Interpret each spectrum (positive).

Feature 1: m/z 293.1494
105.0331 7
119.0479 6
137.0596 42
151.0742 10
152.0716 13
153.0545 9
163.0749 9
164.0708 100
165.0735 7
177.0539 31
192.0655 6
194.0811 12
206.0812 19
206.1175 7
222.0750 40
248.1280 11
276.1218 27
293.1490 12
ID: Tentative composition C15H21N2O4+. (p = 0.78). It comes off at 1.3 min.
Peaks:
- m/z 105.0331 C7H5O+
- m/z 137.0596 C8H9O2+
- m/z 151.0742 C9H11O2+
- m/z 153.0545 C8H9O3+
- m/z 163.0749 C10H11O2+
- m/z 164.0708 C9H10NO2+
- m/z 177.0539 C10H9O3+
- m/z 192.0655 C10H10NO3+
- m/z 194.0811 C10H12NO3+
- m/z 206.0812 C11H12NO3+
- m/z 206.1175 C12H16NO2+
- m/z 222.0750 C11H12NO4+
- m/z 248.1280 C14H18NO3+
- m/z 276.1218 C15H18NO4+
- m/z 293.1490 precursor

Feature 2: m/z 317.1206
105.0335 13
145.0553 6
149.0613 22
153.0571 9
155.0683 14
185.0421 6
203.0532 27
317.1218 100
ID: C12H22NaO8+; most likely C12H22O8 as [M+Na]+. No structure assigned. (p = 0.97). It comes off at 1.3 min.
Peaks:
- m/z 105.0335 C7H5O+
- m/z 155.0683 C6H12NaO3+
- m/z 185.0421 C6H10NaO5+
- m/z 203.0532 C6H12NaO6+
- m/z 317.1218 precursor

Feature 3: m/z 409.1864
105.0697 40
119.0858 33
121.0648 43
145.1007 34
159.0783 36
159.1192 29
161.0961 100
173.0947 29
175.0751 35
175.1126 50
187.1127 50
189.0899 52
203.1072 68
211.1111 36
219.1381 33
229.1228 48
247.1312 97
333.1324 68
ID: Composition C21H29O8+; not identified further. (p = 0.98). It comes off at 1.4 min.
Peaks:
- m/z 105.0697 C8H9+
- m/z 119.0858 C9H11+
- m/z 121.0648 C8H9O+
- m/z 145.1007 C11H13+
- m/z 161.0961 C11H13O+
- m/z 175.0751 C11H11O2+
- m/z 189.0899 C12H13O2+
- m/z 203.1072 C13H15O2+
- m/z 211.1111 C15H15O+
- m/z 219.1381 C14H19O2+
- m/z 229.1228 C15H17O2+
- m/z 333.1324 C18H21O6+

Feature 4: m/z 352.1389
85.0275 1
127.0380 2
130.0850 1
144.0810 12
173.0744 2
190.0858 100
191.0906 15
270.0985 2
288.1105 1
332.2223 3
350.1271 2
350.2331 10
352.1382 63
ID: C17H22NO7+; most likely C17H21NO7 as [M+H]+. No structure assigned. (p = 0.93). It comes off at 1.5 min.
Peaks:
- m/z 144.0810 C10H10N+
- m/z 190.0858 C11H12NO2+
- m/z 352.1382 precursor
Candidates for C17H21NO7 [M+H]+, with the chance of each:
- Cn1c(=O)cc(COC2OC(CO)C(O)C(O)C2O)c2ccccc21 (in silico) (0.09)
- Cn1c(COC2OC(CO)C(O)C(O)C2O)cc(=O)c2ccccc21 (in silico) (0.08)
- something else (0.83)

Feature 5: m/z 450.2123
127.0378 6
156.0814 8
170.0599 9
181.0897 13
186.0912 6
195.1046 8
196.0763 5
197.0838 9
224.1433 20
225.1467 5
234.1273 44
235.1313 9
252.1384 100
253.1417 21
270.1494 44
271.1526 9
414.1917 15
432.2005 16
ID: C23H32NO8+; most likely C23H31NO8 as [M+H]+. No structure assigned. (p = 0.93). It comes off at 1.5 min.
Peaks:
- m/z 156.0814 C11H10N+
- m/z 170.0599 C11H8NO+
- m/z 186.0912 C12H12NO+
- m/z 196.0763 C13H10NO+
- m/z 224.1433 C16H18N+
- m/z 234.1273 C17H16N+
- m/z 252.1384 C17H18NO+
- m/z 270.1494 C17H20NO2+
- m/z 414.1917 C23H28NO6+
- m/z 432.2005 C23H30NO7+

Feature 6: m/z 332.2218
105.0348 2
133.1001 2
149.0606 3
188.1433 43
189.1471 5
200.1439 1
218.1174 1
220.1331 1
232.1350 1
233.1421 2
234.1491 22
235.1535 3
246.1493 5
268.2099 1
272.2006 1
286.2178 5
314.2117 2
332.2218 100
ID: Composition C20H30NO3+; not identified further. (p = 0.98). It comes off at 1.5 min.
Peaks:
- m/z 188.1433 C13H18N+
- m/z 234.1491 C14H20NO2+
- m/z 246.1493 C15H20NO2+
- m/z 314.2117 C20H28NO2+
- m/z 332.2218 precursor

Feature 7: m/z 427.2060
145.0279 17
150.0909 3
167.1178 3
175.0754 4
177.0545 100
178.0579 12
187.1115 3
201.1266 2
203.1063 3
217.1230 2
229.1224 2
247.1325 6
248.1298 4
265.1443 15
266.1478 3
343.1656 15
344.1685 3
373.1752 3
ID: C20H31N2O8+; most likely C20H30N2O8 as [M+H]+. No structure assigned. Class: Cinnamic acids and derivatives. (p = 0.92). It comes off at 1.6 min.
Peaks:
- m/z 145.0279 C9H5O2+
- m/z 175.0754 C11H11O2+
- m/z 177.0545 C10H9O3+
- m/z 247.1325 C15H19O3+
- m/z 265.1443 C15H21O4+
- m/z 343.1656 C19H23N2O4+
Candidates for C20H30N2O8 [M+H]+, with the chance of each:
- COc1cc(C=CC(=O)NCCCCNCC(=O)C(O)C(O)C(O)CO)ccc1O (in silico) (0.21)
- something else (0.79)

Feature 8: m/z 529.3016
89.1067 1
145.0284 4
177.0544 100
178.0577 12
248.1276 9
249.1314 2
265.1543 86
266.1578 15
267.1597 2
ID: Composition C28H41N4O6+; not identified further. Class: Cinnamic acids and derivatives. (p = 0.99). It comes off at 1.6 min.
Peaks:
- m/z 145.0284 C9H5O2+
- m/z 177.0544 C10H9O3+
- m/z 248.1276 C14H18NO3+
- m/z 265.1543 C14H21N2O3+

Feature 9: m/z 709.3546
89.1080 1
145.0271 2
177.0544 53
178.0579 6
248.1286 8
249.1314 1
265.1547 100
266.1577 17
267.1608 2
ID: No confident match or formula. It comes off at 1.7 min.

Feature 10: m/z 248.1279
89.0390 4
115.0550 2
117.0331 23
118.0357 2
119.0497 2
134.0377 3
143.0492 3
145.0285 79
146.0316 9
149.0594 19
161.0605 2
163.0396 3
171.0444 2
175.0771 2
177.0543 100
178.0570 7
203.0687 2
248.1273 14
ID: Composition C14H18NO3+; not identified further. Class: Cinnamic acids and derivatives. (p = 1.00). It comes off at 1.7 min.
Peaks:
- m/z 117.0331 C8H5O+
- m/z 145.0285 C9H5O2+
- m/z 149.0594 C9H9O2+
- m/z 177.0543 C10H9O3+
- m/z 248.1273 precursor

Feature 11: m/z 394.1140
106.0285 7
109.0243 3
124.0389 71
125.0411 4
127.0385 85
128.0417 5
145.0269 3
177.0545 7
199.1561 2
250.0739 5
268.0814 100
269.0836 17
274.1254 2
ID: C18H20NO9+; most likely C18H19NO9 as [M+H]+. No structure assigned. (p = 0.99). It comes off at 1.7 min.
Peaks:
- m/z 106.0285 C6H4NO+
- m/z 124.0389 C6H6NO2+
- m/z 127.0385 C6H7O3+
- m/z 177.0545 C10H9O3+
- m/z 268.0814 C12H14NO6+
Candidates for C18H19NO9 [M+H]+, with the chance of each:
- Cc1occc(=O)c1OC1OC(COC(=O)c2cccnc2)C(O)C(O)C1O (in silico) (0.23)
- something else (0.77)

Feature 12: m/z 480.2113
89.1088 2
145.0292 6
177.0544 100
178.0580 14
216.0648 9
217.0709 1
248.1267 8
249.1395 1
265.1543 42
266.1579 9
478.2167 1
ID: No annotation. It comes off at 1.7 min.

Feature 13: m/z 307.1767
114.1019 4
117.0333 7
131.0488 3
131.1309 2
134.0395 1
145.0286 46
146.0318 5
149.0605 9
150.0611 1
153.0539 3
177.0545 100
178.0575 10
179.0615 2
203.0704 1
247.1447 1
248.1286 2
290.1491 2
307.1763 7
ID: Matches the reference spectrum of Feruloyl agmatine. Formula C15H22N4O3, ion [M+H]+, structure COc1cc(C=CC(=O)NCCCCN=C(N)N)ccc1O. Class: Phenylpropanoids and polyketides / Cinnamic acids and derivatives. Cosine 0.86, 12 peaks. It comes off at 1.7 min.
Peaks:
- m/z 114.1019 C5H12N3+ (piece *CCCCN=C(N)N)
- m/z 117.0333 C8H5O+
- m/z 145.0286 C9H5O2+
- m/z 149.0605 C9H9O2+ (piece *C=Cc1ccc(O)c(OC)c1)
- m/z 177.0545 C10H9O3+ feruloyl acylium
- m/z 247.1447 C14H19N2O2+
- m/z 248.1286 C14H18NO3+ (piece *CCCCNC(=O)C=Cc1ccc(O)c(OC)c1)
- m/z 290.1491 C15H20N3O3+
- m/z 307.1763 precursor

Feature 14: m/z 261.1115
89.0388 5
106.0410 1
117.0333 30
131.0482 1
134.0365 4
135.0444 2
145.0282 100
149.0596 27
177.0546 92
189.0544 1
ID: Composition C15H17O4+; not identified further. Class: Cinnamic acids and derivatives. (p = 1.00). It comes off at 1.9 min.
Peaks:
- m/z 89.0388 C7H5+
- m/z 117.0333 C8H5O+
- m/z 145.0282 C9H5O2+
- m/z 149.0596 C9H9O2+
- m/z 177.0546 C10H9O3+

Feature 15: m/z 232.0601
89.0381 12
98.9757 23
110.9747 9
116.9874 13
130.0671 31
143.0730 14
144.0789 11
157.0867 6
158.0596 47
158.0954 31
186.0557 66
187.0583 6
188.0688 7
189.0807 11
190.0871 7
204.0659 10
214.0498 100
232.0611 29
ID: Composition C12H10NO4+; not identified further. (p = 0.97). It comes off at 2.0 min.
Peaks:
- m/z 89.0381 C7H5+
- m/z 143.0730 C10H9N+•
- m/z 158.0596 C10H8NO+
- m/z 186.0557 C11H8NO2+
- m/z 204.0659 C11H10NO3+
- m/z 214.0498 C12H8NO3+
- m/z 232.0611 precursor

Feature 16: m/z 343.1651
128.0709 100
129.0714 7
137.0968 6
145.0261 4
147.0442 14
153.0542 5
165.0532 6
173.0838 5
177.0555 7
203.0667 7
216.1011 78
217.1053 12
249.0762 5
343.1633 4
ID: Composition C19H23N2O4+; not identified further. (p = 0.91). It comes off at 2.1 min.
Peaks:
- m/z 128.0709 C6H10NO2+
- m/z 137.0968 C9H13O+
- m/z 147.0442 C9H7O2+
- m/z 153.0542 C8H9O3+
- m/z 216.1011 C13H14NO2+
- m/z 343.1633 precursor

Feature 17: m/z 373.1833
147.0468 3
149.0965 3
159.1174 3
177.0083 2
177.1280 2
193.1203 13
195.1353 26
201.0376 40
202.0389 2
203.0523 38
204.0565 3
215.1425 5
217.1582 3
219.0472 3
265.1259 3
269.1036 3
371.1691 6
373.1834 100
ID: C16H30NaO8+; most likely C16H30O8 as [M+Na]+. No structure assigned. Class: Fatty Acyls. (p = 0.93). It comes off at 2.3 min.
Peaks:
- m/z 149.0965 C10H13O+
- m/z 159.1174 C12H15+
- m/z 177.1280 C12H17O+
- m/z 193.1203 C10H18NaO2+
- m/z 195.1353 C10H20NaO2+
- m/z 201.0376 C6H10NaO6+
- m/z 203.0523 C6H12NaO6+
- m/z 215.1425 C15H19O+
- m/z 217.1582 C15H21O+
- m/z 219.0472 C6H12NaO7+
- m/z 373.1834 precursor

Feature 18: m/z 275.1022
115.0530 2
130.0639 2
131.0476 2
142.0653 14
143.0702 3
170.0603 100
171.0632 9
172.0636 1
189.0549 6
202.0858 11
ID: C14H15N2O4+; most likely C14H14N2O4 as [M+H]+. No structure assigned. Class: Harmala alkaloids. (p = 0.97). It comes off at 2.3 min.
Peaks:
- m/z 142.0653 C10H8N+
- m/z 170.0603 C11H8NO+
- m/z 189.0549 C11H9O3+
- m/z 202.0858 C12H12NO2+
Candidates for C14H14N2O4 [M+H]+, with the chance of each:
- COC(=O)C1NC(C(=O)O)Cc2c1[nH]c1ccccc21 (in silico) (0.19)
- something else (0.81)

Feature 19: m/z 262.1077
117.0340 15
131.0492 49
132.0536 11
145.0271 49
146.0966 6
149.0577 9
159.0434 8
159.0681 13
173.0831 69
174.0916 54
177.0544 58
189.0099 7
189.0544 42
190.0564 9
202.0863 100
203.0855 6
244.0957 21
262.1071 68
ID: Formula C14H15NO4 ([M+H]+), rings plus double bonds: 8. No structure assigned. It comes off at 2.4 min.
Peaks:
- m/z 117.0340 C8H5O+
- m/z 131.0492 C9H7O+
- m/z 146.0966 C10H12N+
- m/z 159.0434 C10H7O2+
- m/z 159.0681 C10H9NO+•
- m/z 173.0831 C11H11NO+•
- m/z 174.0916 C11H12NO+
- m/z 177.0544 C10H9O3+
- m/z 189.0544 C11H9O3+
- m/z 202.0863 C12H12NO2+
- m/z 244.0957 C14H14NO3+
- m/z 262.1071 precursor

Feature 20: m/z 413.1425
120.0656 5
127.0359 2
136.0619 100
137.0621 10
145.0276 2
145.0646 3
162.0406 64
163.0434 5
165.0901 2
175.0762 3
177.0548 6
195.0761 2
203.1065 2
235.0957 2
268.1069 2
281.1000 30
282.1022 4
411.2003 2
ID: C15H20N6O8, [M+H]+: N6-Threonylcarbamoyladenosine or an isomer (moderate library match). CC(O)C(NC(=O)Nc1ncnc2c1ncn2C1OC(CO)C(O)C1O)C(=O)O. Compound class: Purine nucleosides. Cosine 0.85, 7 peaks. It comes off at 2.5 min.
Peaks:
- m/z 120.0656 C4H10NO3+
- m/z 136.0619 C5H6N5+
- m/z 162.0406 C6H4N5O+

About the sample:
Source given for the study: food metagenome
Acquired on: maXis
Study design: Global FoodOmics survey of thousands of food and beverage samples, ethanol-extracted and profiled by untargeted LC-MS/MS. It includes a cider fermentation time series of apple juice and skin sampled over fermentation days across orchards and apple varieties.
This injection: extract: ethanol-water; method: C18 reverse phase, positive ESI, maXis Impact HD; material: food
Dataset: GFOP - Food - Plate1-26;28
